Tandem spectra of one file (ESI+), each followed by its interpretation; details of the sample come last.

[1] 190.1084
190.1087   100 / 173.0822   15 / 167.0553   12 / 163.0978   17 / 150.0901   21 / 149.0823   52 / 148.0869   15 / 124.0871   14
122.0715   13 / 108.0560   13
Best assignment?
Ion formula C9H12N5+; adduct and structure open. RT 19.5 min.
Annotated peaks: 190.1087: precursor | 173.0822: C9H9N4+ (loss of NH3) | 163.0978: C8H11N4+ (loss of HCN) | 150.0901: C7H10N4+• | 149.0823: C7H9N4+ (loss of C2H3N) | 148.0869: C8H10N3+ (loss of CH2N2) | 124.0871: C6H10N3+ (loss of C3H2N2) | 122.0715: C6H8N3+ (loss of C3H4N2) | 108.0560: C5H6N3+ (loss of C4H6N2)

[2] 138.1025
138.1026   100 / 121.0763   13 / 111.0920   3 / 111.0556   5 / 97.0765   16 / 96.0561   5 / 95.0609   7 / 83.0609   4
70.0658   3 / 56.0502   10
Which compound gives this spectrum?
Ion formula C7H12N3+; adduct and structure open. RT 19.5 min.
Annotated peaks: 138.1026: precursor | 121.0763: C7H9N2+ (loss of NH3) | 111.0920: C6H11N2+ (loss of HCN) | 97.0765: C5H9N2+ (loss of C2H3N) | 96.0561: C4H6N3+ (loss of C3H6) | 95.0609: C5H7N2+ (loss of C2H5N) | 83.0609: C4H7N2+ (loss of C3H5N) | 70.0658: C4H8N+ (loss of C3H4N2) | 56.0502: C3H6N+ (loss of C4H6N2)

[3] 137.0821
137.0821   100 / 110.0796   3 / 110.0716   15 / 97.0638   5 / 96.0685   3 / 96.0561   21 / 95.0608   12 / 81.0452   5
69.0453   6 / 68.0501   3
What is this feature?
Ion formula C6H9N4+; adduct and structure open. RT 19.4 min.
Annotated peaks: 137.0821: precursor | 110.0716: C5H8N3+ (loss of HCN) | 96.0561: C4H6N3+ (loss of C2H3N) | 95.0608: C5H7N2+ (loss of CH2N2) | 81.0452: C4H5N2+ (loss of C2H4N2) | 69.0453: C3H5N2+ (loss of C3H4N2) | 68.0501: C4H6N+ (loss of C2H3N3)

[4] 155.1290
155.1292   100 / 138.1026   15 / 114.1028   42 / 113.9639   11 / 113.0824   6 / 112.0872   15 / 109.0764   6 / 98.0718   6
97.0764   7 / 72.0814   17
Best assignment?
Ion formula C7H15N4+; adduct and structure open. RT 19.5 min.
Annotated peaks: 155.1292: precursor | 138.1026: C7H12N3+ (loss of NH3) | 114.1028: C5H12N3+ (loss of C2H3N) | 113.0824: C4H9N4+ (loss of C3H6) | 112.0872: C5H10N3+ (loss of C2H5N) | 109.0764: C6H9N2+ (loss of CH6N2) | 98.0718: C4H8N3+ (loss of C3H7N) | 97.0764: C5H9N2+ (loss of C2H6N2) | 72.0814: C4H10N+ (loss of C3H5N3)

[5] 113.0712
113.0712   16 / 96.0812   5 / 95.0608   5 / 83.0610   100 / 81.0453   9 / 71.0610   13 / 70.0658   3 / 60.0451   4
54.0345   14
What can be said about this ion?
Ion formula C5H9N2O+; adduct and structure open. RT 19.5 min.
Annotated peaks: 113.0712: precursor | 95.0608: C5H7N2+ (loss of H2O) | 83.0610: C4H7N2+ (loss of CH2O) | 81.0453: C4H5N2+ (loss of CH4O) | 71.0610: C3H7N2+ (loss of C2H2O) | 60.0451: C2H6NO+ (loss of C3H3N) | 54.0345: C3H4N+ (loss of C2H5NO)

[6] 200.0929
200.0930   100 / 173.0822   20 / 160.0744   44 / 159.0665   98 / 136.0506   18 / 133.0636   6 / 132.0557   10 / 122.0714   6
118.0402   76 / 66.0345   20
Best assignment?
Ion formula C10H10N5+; adduct and structure open. RT 19.4 min.
Annotated peaks: 200.0930: precursor | 173.0822: C9H9N4+ (loss of HCN) | 160.0744: C8H8N4+• | 159.0665: C8H7N4+ (loss of C2H3N) | 132.0557: C7H6N3+ (loss of C3H4N2) | 122.0714: C6H8N3+ (loss of C4H2N2) | 118.0402: C6H4N3+ (loss of C4H6N2) | 66.0345: C4H4N+

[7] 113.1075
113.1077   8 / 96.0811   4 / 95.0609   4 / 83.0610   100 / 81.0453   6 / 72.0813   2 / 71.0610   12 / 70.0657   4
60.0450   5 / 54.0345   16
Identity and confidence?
Ion formula C6H13N2+; adduct and structure open. Possibly formed in the source. RT 19.4 min.
Annotated peaks: 113.1077: precursor | 96.0811: C6H10N+ (loss of NH3) | 83.0610: C4H7N2+ (loss of C2H6) | 71.0610: C3H7N2+ (loss of C3H6) | 54.0345: C3H4N+ (loss of C3H9N)

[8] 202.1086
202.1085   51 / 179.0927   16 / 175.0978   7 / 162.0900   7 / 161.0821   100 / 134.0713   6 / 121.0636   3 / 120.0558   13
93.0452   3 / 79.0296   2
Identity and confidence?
Ion formula C10H12N5+; adduct and structure open. RT 19.4 min.
Annotated peaks: 202.1085: precursor | 175.0978: C9H11N4+ (loss of HCN) | 161.0821: C8H9N4+ (loss of C2H3N) | 134.0713: C7H8N3+ (loss of C3H4N2) | 120.0558: C6H6N3+ (loss of C4H6N2)

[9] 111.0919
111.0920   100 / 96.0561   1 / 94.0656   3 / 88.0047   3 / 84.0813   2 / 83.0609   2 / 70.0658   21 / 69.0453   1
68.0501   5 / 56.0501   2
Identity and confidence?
Ion formula C6H11N2+; adduct and structure open. RT 19.4 min.
Annotated peaks: 111.0920: precursor | 94.0656: C6H8N+ (loss of NH3) | 84.0813: C5H10N+ (loss of HCN) | 83.0609: C4H7N2+ (loss of C2H4) | 70.0658: C4H8N+ (loss of C2H3N) | 69.0453: C3H5N2+ (loss of C3H6) | 68.0501: C4H6N+ (loss of C2H5N) | 56.0501: C3H6N+ (loss of C3H5N)

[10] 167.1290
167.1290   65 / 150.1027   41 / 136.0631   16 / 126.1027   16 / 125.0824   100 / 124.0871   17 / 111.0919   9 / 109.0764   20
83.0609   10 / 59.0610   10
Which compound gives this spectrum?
Ion formula C8H15N4+; adduct and structure open. RT 19.5 min.
Annotated peaks: 167.1290: precursor | 150.1027: C8H12N3+ (loss of NH3) | 126.1027: C6H12N3+ (loss of C2H3N) | 125.0824: C5H9N4+ (loss of C3H6) | 124.0871: C6H10N3+ (loss of C2H5N) | 111.0919: C6H11N2+ (loss of C2H4N2) | 109.0764: C6H9N2+ (loss of C2H6N2) | 83.0609: C4H7N2+ (loss of C4H8N2) | 59.0610: C2H7N2+

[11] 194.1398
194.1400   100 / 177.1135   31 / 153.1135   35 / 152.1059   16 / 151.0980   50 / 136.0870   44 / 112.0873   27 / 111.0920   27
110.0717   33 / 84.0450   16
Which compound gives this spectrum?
Ion formula C9H16N5+; adduct and structure open. RT 19.5 min.
Annotated peaks: 194.1400: precursor | 153.1135: C7H13N4+ (loss of C2H3N) | 152.1059: C7H12N4+• | 151.0980: C7H11N4+ (loss of C2H5N) | 136.0870: C7H10N3+ (loss of C2H6N2) | 112.0873: C5H10N3+ (loss of C4H6N2) | 111.0920: C6H11N2+ (loss of C3H5N3) | 110.0717: C5H8N3+ (loss of C4H8N2)

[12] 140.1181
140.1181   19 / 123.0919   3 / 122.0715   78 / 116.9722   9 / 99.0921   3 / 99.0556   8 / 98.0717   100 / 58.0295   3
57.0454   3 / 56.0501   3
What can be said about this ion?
Ion formula C7H14N3+; adduct and structure open. RT 19.5 min.
Annotated peaks: 140.1181: precursor | 98.0717: C4H8N3+ (loss of C3H6)

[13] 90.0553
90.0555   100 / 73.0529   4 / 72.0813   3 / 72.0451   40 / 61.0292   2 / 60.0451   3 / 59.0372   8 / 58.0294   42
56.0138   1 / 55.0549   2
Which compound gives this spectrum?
Best ion formula, uncertain: C3H8NO2+. RT 19.5 min.
Chance of each structure for C3H7NO2 [M+H]+: Lactamide, CC(O)C(N)=O, p=12% | something else, p=88%
Annotated peaks: 90.0555: precursor | 72.0451: C3H6NO+ (loss of H2O) | 61.0292: C2H5O2+ (loss of CH3N) | 60.0451: C2H6NO+ (loss of CH2O) | 58.0294: C2H4NO+ (loss of CH4O)

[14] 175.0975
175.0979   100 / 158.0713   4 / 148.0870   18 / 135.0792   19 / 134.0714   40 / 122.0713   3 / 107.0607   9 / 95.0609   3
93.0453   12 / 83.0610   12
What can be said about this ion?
Ion formula C9H11N4+; adduct and structure open. RT 19.4 min.
Annotated peaks: 175.0979: precursor | 158.0713: C9H8N3+ (loss of NH3) | 148.0870: C8H10N3+ (loss of HCN) | 135.0792: C7H9N3+• | 134.0714: C7H8N3+ (loss of C2H3N) | 122.0713: C6H8N3+ (loss of C3H3N) | 107.0607: C6H7N2+ (loss of C3H4N2) | 95.0609: C5H7N2+ (loss of C4H4N2) | 93.0453: C5H5N2+ (loss of C4H6N2) | 83.0610: C4H7N2+ (loss of C5H4N2)

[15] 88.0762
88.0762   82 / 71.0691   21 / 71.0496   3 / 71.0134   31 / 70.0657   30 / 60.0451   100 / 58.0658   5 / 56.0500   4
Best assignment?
Ion C4H10NO+, likely [M+H]+ of C4H9NO; structure open. RT 19.4 min.
Chance of each structure for C4H9NO [M+H]+: 2-(1-Aziridinyl)ethanol, OCCN1CC1, p=8% | pyrrolidin-3-ol, OC1CCNC1, p=4% | something else, p=88%
Annotated peaks: 88.0762: precursor | 70.0657: C4H8N+ (loss of H2O) | 60.0451: C2H6NO+ (loss of C2H4) | 58.0658: C3H8N+ (loss of CH2O) | 56.0500: C3H6N+ (loss of CH4O)

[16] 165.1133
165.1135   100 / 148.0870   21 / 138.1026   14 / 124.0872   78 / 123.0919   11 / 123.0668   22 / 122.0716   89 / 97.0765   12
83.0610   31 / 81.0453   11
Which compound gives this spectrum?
Ion formula C8H13N4+; adduct and structure open. RT 19.5 min.
Annotated peaks: 165.1135: precursor | 148.0870: C8H10N3+ (loss of NH3) | 138.1026: C7H12N3+ (loss of HCN) | 124.0872: C6H10N3+ (loss of C2H3N) | 123.0919: C7H11N2+ (loss of CH2N2) | 123.0668: C5H7N4+ (loss of C3H6) | 122.0716: C6H8N3+ (loss of C2H5N) | 97.0765: C5H9N2+ (loss of C3H4N2) | 83.0610: C4H7N2+ (loss of C4H6N2) | 81.0453: C4H5N2+ (loss of C4H8N2)

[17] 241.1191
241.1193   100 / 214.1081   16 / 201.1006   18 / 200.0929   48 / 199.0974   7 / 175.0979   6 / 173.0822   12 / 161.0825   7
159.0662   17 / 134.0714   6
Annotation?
Ion formula C12H13N6+; adduct and structure open. Another ion of the same compound would help confirm this. RT 19.4 min.
Annotated peaks: 241.1193: precursor | 201.1006: C10H11N5+• | 200.0929: C10H10N5+ (loss of C2H3N) | 175.0979: C9H11N4+ (loss of C3H2N2) | 173.0822: C9H9N4+ (loss of C3H4N2) | 161.0825: C8H9N4+ (loss of C4H4N2) | 159.0662: C8H7N4+ (loss of C4H6N2) | 134.0714: C7H8N3+

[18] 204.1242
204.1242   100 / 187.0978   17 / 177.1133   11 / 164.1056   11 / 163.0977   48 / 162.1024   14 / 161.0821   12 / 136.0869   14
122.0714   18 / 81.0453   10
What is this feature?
Ion formula C10H14N5+; adduct and structure open. RT 19.4 min.
Annotated peaks: 204.1242: precursor | 187.0978: C10H11N4+ (loss of NH3) | 164.1056: C8H12N4+• | 163.0977: C8H11N4+ (loss of C2H3N) | 162.1024: C9H12N3+ (loss of CH2N2) | 161.0821: C8H9N4+ (loss of C2H5N) | 136.0869: C7H10N3+ (loss of C3H4N2) | 122.0714: C6H8N3+ (loss of C4H6N2) | 81.0453: C4H5N2+

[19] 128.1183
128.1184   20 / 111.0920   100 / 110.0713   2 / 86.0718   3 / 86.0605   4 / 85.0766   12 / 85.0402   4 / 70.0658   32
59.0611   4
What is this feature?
Ion formula C6H14N3+; adduct and structure open. RT 19.6 min.
Chance of each structure for C6H13N3 [M+H]+: (2-methyl-1,4,5,6-tetrahydropyrimidin-6-yl)methanamine, CC1=NCCC(CN)N1, p=12% | 3-(3-aminopropylamino)propanenitrile, N#CCCNCCCN, p=6% | something else, p=82%
Annotated peaks: 128.1184: precursor | 111.0920: C6H11N2+ (loss of NH3) | 85.0766: C4H9N2+ (loss of C2H5N) | 70.0658: C4H8N+ (loss of C2H6N2)

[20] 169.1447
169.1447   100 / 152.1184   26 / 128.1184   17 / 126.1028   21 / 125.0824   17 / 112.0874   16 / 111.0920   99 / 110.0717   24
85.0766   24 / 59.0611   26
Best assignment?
Ion formula C8H17N4+; adduct and structure open. RT 19.5 min.
Annotated peaks: 169.1447: precursor | 152.1184: C8H14N3+ (loss of NH3) | 128.1184: C6H14N3+ (loss of C2H3N) | 126.1028: C6H12N3+ (loss of C2H5N) | 125.0824: C5H9N4+ (loss of C3H8) | 112.0874: C5H10N3+ (loss of C3H7N) | 111.0920: C6H11N2+ (loss of C2H6N2) | 110.0717: C5H8N3+ (loss of C3H9N) | 85.0766: C4H9N2+ (loss of C4H8N2) | 59.0611: C2H7N2+

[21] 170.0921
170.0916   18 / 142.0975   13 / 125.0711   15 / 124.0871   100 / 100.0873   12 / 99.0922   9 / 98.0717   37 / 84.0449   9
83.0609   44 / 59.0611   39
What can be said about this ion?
Ion formula C7H12N3O2+; adduct and structure open. RT 19.4 min.
Annotated peaks: 170.0916: precursor | 142.0975: C6H12N3O+ (loss of CO) | 125.0711: C6H9N2O+ (loss of CH3NO) | 124.0871: C6H10N3+ (loss of CH2O2) | 100.0873: C4H10N3+ (loss of C3H2O2) | 99.0922: C5H11N2+ (loss of C2HNO2) | 98.0717: C4H8N3+ (loss of C3H4O2) | 84.0449: C4H6NO+ (loss of C3H6N2O) | 83.0609: C4H7N2+ (loss of C3H5NO2) | 59.0611: C2H7N2+

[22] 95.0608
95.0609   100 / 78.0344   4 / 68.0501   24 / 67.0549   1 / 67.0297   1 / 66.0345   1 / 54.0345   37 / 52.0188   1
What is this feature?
Ion formula C5H7N2+; adduct and structure open. Class: Organonitrogen compounds. RT 19.5 min.
Annotated peaks: 95.0609: precursor | 78.0344: C5H4N+ (loss of NH3) | 68.0501: C4H6N+ (loss of HCN) | 54.0345: C3H4N+ (loss of C2H3N)

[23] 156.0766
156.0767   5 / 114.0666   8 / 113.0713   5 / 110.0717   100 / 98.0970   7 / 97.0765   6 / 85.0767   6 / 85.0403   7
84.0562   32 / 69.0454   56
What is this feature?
Ion C6H10N3O2+, likely [M+H]+ of C6H9N3O2; structure open. RT 19.5 min.
Chance of each structure for C6H9N3O2 [M+H]+: histidine, NC(Cc1c[nH]cn1)C(=O)O, p=14% | 3-(1-Pyrazolyl)-alanine, NC(Cn1cccn1)C(=O)O, p=7% | 2-(pyrazol-1-ylamino)propanoic acid, CC(Nn1cccn1)C(=O)O, p=7% | something else, p=72%
Annotated peaks: 156.0767: precursor | 114.0666: C4H8N3O+ (loss of C2H2O) | 113.0713: C5H9N2O+ (loss of HNCO) | 110.0717: C5H8N3+ (loss of CH2O2) | 97.0765: C5H9N2+ (loss of CHNO2) | 85.0767: C4H9N2+ (loss of C2HNO2) | 85.0403: C3H5N2O+ (loss of C3H5NO) | 84.0562: C3H6N3+ (loss of C3H4O2) | 69.0454: C3H5N2+ (loss of C3H5NO2)

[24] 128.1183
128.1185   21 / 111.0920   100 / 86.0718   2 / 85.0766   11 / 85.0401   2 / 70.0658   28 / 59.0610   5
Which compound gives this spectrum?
Ion formula C6H14N3+; adduct and structure open. RT 19.4 min.
Chance of each structure for C6H13N3 [M+H]+: (2-methyl-1,4,5,6-tetrahydropyrimidin-6-yl)methanamine, CC1=NCCC(CN)N1, p=12% | 3-(3-aminopropylamino)propanenitrile, N#CCCNCCCN, p=6% | something else, p=82%
Annotated peaks: 128.1185: precursor | 111.0920: C6H11N2+ (loss of NH3) | 85.0766: C4H9N2+ (loss of C2H5N) | 70.0658: C4H8N+ (loss of C2H6N2) | 59.0610: C2H7N2+ (loss of C4H7N)

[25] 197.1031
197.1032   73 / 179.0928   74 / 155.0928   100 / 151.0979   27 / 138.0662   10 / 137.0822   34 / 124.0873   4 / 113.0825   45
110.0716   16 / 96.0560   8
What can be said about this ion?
Ion formula C8H13N4O2+; adduct and structure open. RT 19.4 min.
Annotated peaks: 197.1032: precursor | 179.0928: C8H11N4O+ (loss of H2O) | 155.0928: C6H11N4O+ (loss of C2H2O) | 151.0979: C7H11N4+ (loss of CH2O2) | 138.0662: C6H8N3O+ (loss of C2H5NO) | 137.0822: C6H9N4+ (loss of C2H4O2) | 113.0825: C4H9N4+ (loss of C4H4O2) | 110.0716: C5H8N3+ (loss of C3H5NO2) | 96.0560: C4H6N3+

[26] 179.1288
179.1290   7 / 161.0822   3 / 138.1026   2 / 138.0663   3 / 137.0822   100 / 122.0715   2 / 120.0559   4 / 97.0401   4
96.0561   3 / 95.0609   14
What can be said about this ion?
Ion formula C9H15N4+; adduct and structure open. RT 19.5 min.
Annotated peaks: 179.1290: precursor | 137.0822: C6H9N4+ (loss of C3H6) | 95.0609: C5H7N2+ (loss of C4H8N2)

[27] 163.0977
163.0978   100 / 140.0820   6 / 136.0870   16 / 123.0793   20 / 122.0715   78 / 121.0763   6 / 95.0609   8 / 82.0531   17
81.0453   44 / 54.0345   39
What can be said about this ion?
Ion formula C8H11N4+; adduct and structure open. RT 19.5 min.
Annotated peaks: 163.0978: precursor | 136.0870: C7H10N3+ (loss of HCN) | 123.0793: C6H9N3+• | 122.0715: C6H8N3+ (loss of C2H3N) | 121.0763: C7H9N2+ (loss of CH2N2) | 95.0609: C5H7N2+ (loss of C3H4N2) | 81.0453: C4H5N2+ (loss of C4H6N2) | 54.0345: C3H4N+

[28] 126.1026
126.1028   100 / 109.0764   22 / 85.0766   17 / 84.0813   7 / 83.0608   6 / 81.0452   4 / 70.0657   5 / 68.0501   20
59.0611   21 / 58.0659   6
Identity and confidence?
Ion formula C6H12N3+; adduct and structure open. RT 19.5 min.
Annotated peaks: 126.1028: precursor | 109.0764: C6H9N2+ (loss of NH3) | 85.0766: C4H9N2+ (loss of C2H3N) | 84.0813: C5H10N+ (loss of CH2N2) | 83.0608: C4H7N2+ (loss of C2H5N) | 81.0452: C4H5N2+ (loss of C2H7N) | 70.0657: C4H8N+ (loss of C2H4N2) | 68.0501: C4H6N+ (loss of C2H6N2) | 59.0611: C2H7N2+ (loss of C4H5N) | 58.0659: C3H8N+ (loss of C3H4N2)

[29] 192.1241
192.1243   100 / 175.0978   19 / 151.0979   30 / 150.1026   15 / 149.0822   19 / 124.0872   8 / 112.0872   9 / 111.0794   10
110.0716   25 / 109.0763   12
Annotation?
Ion formula C9H14N5+; adduct and structure open. RT 19.5 min.
Annotated peaks: 192.1243: precursor | 175.0978: C9H11N4+ (loss of NH3) | 151.0979: C7H11N4+ (loss of C2H3N) | 150.1026: C8H12N3+ (loss of CH2N2) | 149.0822: C7H9N4+ (loss of C2H5N) | 124.0872: C6H10N3+ (loss of C3H4N2) | 112.0872: C5H10N3+ (loss of C4H4N2) | 110.0716: C5H8N3+ (loss of C4H6N2) | 109.0763: C6H9N2+ (loss of C3H5N3)

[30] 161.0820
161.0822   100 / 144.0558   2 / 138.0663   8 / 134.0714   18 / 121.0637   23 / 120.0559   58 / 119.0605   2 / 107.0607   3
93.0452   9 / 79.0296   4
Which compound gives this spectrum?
Ion formula C8H9N4+; adduct and structure open. RT 19.4 min.
Annotated peaks: 161.0822: precursor | 134.0714: C7H8N3+ (loss of HCN) | 121.0637: C6H7N3+• | 120.0559: C6H6N3+ (loss of C2H3N) | 107.0607: C6H7N2+ (loss of C2H2N2) | 93.0452: C5H5N2+ (loss of C3H4N2) | 79.0296: C4H3N2+ (loss of C4H6N2)

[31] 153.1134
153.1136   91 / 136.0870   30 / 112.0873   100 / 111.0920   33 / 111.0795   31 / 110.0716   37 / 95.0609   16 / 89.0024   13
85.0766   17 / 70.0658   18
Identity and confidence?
Ion formula C7H13N4+; adduct and structure open. RT 19.5 min.
Annotated peaks: 153.1136: precursor | 136.0870: C7H10N3+ (loss of NH3) | 112.0873: C5H10N3+ (loss of C2H3N) | 111.0920: C6H11N2+ (loss of CH2N2) | 110.0716: C5H8N3+ (loss of C2H5N) | 95.0609: C5H7N2+ (loss of C2H6N2) | 85.0766: C4H9N2+ (loss of C3H4N2) | 70.0658: C4H8N+ (loss of C3H5N3)

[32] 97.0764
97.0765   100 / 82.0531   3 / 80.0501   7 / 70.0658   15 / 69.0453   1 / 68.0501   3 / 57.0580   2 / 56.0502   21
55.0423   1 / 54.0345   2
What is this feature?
Ion formula C5H9N2+; adduct and structure open. RT 19.5 min.
Annotated peaks: 97.0765: precursor | 80.0501: C5H6N+ (loss of NH3) | 70.0658: C4H8N+ (loss of HCN) | 68.0501: C4H6N+ (loss of CH3N) | 56.0502: C3H6N+ (loss of C2H3N) | 54.0345: C3H4N+ (loss of C2H5N)

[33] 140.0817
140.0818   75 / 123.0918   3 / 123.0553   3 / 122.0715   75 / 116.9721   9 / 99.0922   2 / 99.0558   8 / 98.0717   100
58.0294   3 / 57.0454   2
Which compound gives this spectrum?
Ion formula C6H10N3O+; adduct and structure open. Class: Organonitrogen compounds. RT 19.5 min.
Annotated peaks: 140.0818: precursor | 122.0715: C6H8N3+ (loss of H2O) | 99.0558: C4H7N2O+ (loss of C2H3N) | 98.0717: C4H8N3+ (loss of C2H2O)

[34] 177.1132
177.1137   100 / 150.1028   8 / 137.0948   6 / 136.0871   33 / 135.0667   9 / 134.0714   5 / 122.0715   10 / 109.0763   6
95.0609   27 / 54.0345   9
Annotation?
Ion formula C9H13N4+; adduct and structure open. RT 19.4 min.
Annotated peaks: 177.1137: precursor | 150.1028: C8H12N3+ (loss of HCN) | 137.0948: C7H11N3+• | 136.0871: C7H10N3+ (loss of C2H3N) | 135.0667: C6H7N4+ (loss of C3H6) | 134.0714: C7H8N3+ (loss of C2H5N) | 122.0715: C6H8N3+ (loss of C3H5N) | 109.0763: C6H9N2+ (loss of C3H4N2) | 95.0609: C5H7N2+ (loss of C4H6N2) | 54.0345: C3H4N+

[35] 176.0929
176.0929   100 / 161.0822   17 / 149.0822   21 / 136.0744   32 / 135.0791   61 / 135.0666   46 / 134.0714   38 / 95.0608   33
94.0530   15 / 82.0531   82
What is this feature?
Ion formula C8H10N5+; adduct and structure open. RT 19.4 min.
Annotated peaks: 176.0929: precursor | 149.0822: C7H9N4+ (loss of HCN) | 136.0744: C6H8N4+• | 135.0791: C7H9N3+• | 135.0666: C6H7N4+ (loss of C2H3N) | 134.0714: C7H8N3+ (loss of CH2N2) | 95.0608: C5H7N2+ (loss of C3H3N3) | 94.0530: C5H6N2+•

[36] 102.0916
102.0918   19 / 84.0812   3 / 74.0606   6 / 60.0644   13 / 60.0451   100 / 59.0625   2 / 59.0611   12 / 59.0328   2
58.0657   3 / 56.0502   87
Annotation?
Ion formula C5H12NO+; adduct and structure open. RT 19.5 min.
Annotated peaks: 102.0918: precursor | 74.0606: C3H8NO+ (loss of C2H4) | 60.0451: C2H6NO+ (loss of C3H6) | 56.0502: C3H6N+ (loss of C2H6O)

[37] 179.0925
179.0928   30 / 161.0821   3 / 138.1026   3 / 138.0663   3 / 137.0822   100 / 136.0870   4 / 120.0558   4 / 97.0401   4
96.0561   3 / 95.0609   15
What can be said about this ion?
Ion formula C8H11N4O+; adduct and structure open. RT 19.5 min.
Annotated peaks: 179.0928: precursor | 137.0822: C6H9N4+ (loss of C2H2O) | 95.0609: C5H7N2+ (loss of C3H4N2O)

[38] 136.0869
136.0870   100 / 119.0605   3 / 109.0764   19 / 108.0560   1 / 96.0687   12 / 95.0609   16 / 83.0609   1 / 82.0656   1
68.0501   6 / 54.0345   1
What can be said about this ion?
Ion formula C7H10N3+; adduct and structure open. RT 19.5 min.
Annotated peaks: 136.0870: precursor | 119.0605: C7H7N2+ (loss of NH3) | 109.0764: C6H9N2+ (loss of HCN) | 108.0560: C5H6N3+ (loss of C2H4) | 95.0609: C5H7N2+ (loss of C2H3N) | 83.0609: C4H7N2+ (loss of C3H3N) | 82.0656: C5H8N+ (loss of C2H2N2) | 68.0501: C4H6N+ (loss of C3H4N2) | 54.0345: C3H4N+ (loss of C4H6N2)

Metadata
MS platform: Q Exactive
Run details: method: C18 reversed phase UPLC, positive mode, Q Exactive; run type: blank
Title: Massive Cotton pos gutcontent faeces
